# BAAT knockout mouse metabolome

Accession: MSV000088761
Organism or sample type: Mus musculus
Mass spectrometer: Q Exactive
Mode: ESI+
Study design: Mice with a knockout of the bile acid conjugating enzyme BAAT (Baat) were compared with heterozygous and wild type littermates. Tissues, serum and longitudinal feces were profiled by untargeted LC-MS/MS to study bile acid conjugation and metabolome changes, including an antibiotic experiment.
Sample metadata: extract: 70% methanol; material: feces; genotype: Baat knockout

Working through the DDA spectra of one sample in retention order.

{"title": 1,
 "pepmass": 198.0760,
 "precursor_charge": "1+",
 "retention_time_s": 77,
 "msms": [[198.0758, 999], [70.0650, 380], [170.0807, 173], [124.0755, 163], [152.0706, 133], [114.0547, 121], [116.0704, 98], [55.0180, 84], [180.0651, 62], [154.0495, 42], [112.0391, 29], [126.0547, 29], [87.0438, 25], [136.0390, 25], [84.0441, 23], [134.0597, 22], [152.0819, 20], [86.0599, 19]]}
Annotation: Ion formula C9H12NO4+; adduct and structure open.
Peak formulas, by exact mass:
  55.0180: C3H3O+
  70.0650: C4H8N+
  84.0441: C4H6NO+
  86.0599: C4H8NO+
  87.0438: C4H7O2+
  112.0391: C5H6NO2+ loss of C4H6O2
  114.0547: C5H8NO2+ loss of C4H4O2
  116.0704: C5H10NO2+ loss of C4H2O2
  124.0755: C7H10NO+ loss of C2H2O3
  126.0547: C6H8NO2+ loss of C3H4O2
  134.0597: C8H8NO+ loss of CH2O2 + H2O
  136.0390: C7H6NO2+ loss of C2H6O2
  152.0706: C8H10NO2+ loss of CH2O2
  154.0495: C7H8NO3+ loss of C2H4O
  170.0807: C8H12NO3+ loss of CO
  180.0651: C9H10NO3+ loss of H2O
  198.0758: precursor

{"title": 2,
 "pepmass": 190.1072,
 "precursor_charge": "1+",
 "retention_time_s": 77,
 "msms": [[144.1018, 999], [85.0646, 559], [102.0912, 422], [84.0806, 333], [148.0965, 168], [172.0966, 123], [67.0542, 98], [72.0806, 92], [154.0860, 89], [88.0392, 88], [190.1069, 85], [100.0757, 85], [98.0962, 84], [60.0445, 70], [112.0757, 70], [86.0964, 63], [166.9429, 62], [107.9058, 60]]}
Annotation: Ion formula C8H16NO4+; adduct and structure open. Class: Carboxylic acids and derivatives.
Peak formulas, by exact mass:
  60.0445: C2H6NO+
  67.0542: C5H7+
  72.0806: C4H10N+
  84.0806: C5H10N+
  85.0646: C5H9O+
  86.0964: C5H12N+
  88.0392: C3H6NO2+
  98.0962: C6H12N+ loss of C2H4O4
  100.0757: C5H10NO+ loss of C3H6O3
  102.0912: C5H12NO+ loss of C3H4O3
  112.0757: C6H10NO+ loss of C2H6O3
  144.1018: C7H14NO2+ loss of CH2O2
  148.0965: C6H14NO3+ loss of C2H2O
  154.0860: C8H12NO2+ loss of 2 H2O
  172.0966: C8H14NO3+ loss of H2O
  190.1069: precursor

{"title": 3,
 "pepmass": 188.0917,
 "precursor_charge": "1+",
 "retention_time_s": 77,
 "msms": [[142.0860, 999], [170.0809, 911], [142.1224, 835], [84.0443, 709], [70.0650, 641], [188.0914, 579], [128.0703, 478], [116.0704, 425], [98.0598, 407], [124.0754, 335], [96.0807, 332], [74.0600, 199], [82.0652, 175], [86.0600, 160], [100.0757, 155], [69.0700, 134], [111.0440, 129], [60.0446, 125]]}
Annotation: Ion formula C8H14NO4+; adduct and structure open.
Possible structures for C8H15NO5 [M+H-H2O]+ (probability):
  CCC(NC(C(=O)O)C(C)O)C(=O)O: 0.16
  other: 0.84
Peak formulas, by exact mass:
  60.0446: C2H6NO+
  69.0700: C5H9+
  70.0650: C4H8N+
  74.0600: C3H8NO+
  82.0652: C5H8N+
  84.0443: C4H6NO+
  86.0600: C4H8NO+
  96.0807: C6H10N+ loss of C2H4O4
  98.0598: C5H8NO+ loss of C3H6O3
  100.0757: C5H10NO+ loss of C3H4O3
  111.0440: C6H7O2+ loss of C2H7NO2
  116.0704: C5H10NO2+ loss of C3H4O2
  124.0754: C7H10NO+ loss of CH2O2 + H2O
  128.0703: C6H10NO2+ loss of C2H4O2
  142.0860: C7H12NO2+ loss of CH2O2
  170.0809: C8H12NO3+ loss of H2O
  188.0914: precursor

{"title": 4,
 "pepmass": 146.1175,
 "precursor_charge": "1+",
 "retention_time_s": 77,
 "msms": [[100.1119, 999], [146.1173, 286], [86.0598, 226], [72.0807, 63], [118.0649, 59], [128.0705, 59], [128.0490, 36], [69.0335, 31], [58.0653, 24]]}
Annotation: Ion formula C7H16NO2+; adduct and structure open. Class: Carboxylic acids and derivatives.
Peak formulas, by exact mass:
  72.0807: C4H10N+ loss of C3H6O2
  86.0598: C4H8NO+ loss of C3H8O
  100.1119: C6H14N+ loss of CH2O2
  146.1173: precursor

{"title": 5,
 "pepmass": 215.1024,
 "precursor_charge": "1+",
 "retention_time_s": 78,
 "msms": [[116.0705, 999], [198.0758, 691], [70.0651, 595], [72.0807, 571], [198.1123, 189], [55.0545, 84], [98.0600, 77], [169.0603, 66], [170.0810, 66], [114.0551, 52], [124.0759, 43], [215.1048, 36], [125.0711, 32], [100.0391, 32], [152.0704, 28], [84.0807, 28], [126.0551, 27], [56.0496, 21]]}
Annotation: Likely formula C9H14N2O4 ([M+H]+, ion C9H15N2O4+). Class: Carboxylic acids and derivatives.
Possible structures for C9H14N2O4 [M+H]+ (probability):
  NC(=O)CCC(=O)N1CCCC1C(=O)O (in silico): 0.18
  other: 0.82
Peak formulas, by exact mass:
  55.0545: C4H7+
  70.0651: C4H8N+
  72.0807: C4H10N+
  98.0600: C5H8NO+
  114.0551: C5H8NO2+
  116.0705: C5H10NO2+ loss of C4H5NO2
  124.0759: C7H10NO+ loss of C2H5NO3
  169.0603: C7H9N2O3+ loss of C2H6O
  170.0810: C8H12NO3+ loss of CH3NO
  198.0758: C9H12NO4+ loss of NH3
  215.1048: precursor

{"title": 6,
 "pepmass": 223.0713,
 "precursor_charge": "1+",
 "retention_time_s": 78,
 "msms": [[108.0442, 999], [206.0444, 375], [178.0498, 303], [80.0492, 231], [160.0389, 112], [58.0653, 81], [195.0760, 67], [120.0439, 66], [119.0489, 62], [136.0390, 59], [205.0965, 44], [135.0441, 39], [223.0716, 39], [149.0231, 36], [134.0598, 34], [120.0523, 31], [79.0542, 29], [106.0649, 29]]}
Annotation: Tentative composition C10H11N2O4+.
Peak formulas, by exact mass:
  80.0492: C5H6N+
  108.0442: C6H6NO+
  119.0489: C8H7O+
  120.0439: C7H6NO+
  136.0390: C7H6NO2+ loss of C3H5NO2
  160.0389: C9H6NO2+ loss of CH5NO2
  178.0498: C9H8NO3+ loss of CH3NO
  195.0760: C9H11N2O3+ loss of CO
  206.0444: C10H8NO4+ loss of NH3
  223.0716: precursor

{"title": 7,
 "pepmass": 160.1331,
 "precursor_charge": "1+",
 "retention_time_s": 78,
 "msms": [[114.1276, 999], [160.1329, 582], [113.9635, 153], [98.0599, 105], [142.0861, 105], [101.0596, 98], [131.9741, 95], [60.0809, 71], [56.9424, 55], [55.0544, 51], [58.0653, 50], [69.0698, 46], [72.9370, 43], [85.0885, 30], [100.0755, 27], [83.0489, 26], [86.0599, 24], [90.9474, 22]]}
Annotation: Ion formula C8H18NO2+; adduct and structure open. Class: Carboxylic acids and derivatives.
Peak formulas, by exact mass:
  55.0544: C4H7+
  58.0653: C3H8N+
  60.0809: C3H10N+
  69.0698: C5H9+ loss of C3H9NO2
  98.0599: C5H8NO+ loss of C3H10O
  101.0596: C5H9O2+ loss of C3H9N
  114.1276: C7H16N+ loss of CH2O2
  160.1329: precursor

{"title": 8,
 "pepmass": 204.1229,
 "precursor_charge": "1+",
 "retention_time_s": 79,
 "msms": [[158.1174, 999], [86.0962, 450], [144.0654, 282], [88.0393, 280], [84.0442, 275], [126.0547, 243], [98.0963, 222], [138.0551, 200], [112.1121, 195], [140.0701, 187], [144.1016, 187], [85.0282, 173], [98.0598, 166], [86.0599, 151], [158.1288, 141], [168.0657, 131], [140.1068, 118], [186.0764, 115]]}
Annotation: Ion formula C9H18NO4+; adduct and structure open. Class: Carboxylic acids and derivatives.
Peak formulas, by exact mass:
  84.0442: C4H6NO+
  85.0282: C4H5O2+
  86.0599: C4H8NO+
  86.0962: C5H12N+
  88.0393: C3H6NO2+
  98.0598: C5H8NO+
  98.0963: C6H12N+
  112.1121: C7H14N+ loss of C2H4O4
  126.0547: C6H8NO2+ loss of C3H10O2
  138.0551: C7H8NO2+ loss of C2H10O2
  140.0701: C7H10NO2+ loss of C2H8O2
  140.1068: C8H14NO+ loss of CH2O2 + H2O
  144.0654: C6H10NO3+ loss of C3H8O
  144.1016: C7H14NO2+ loss of C2H4O2
  158.1174: C8H16NO2+ loss of CH2O2
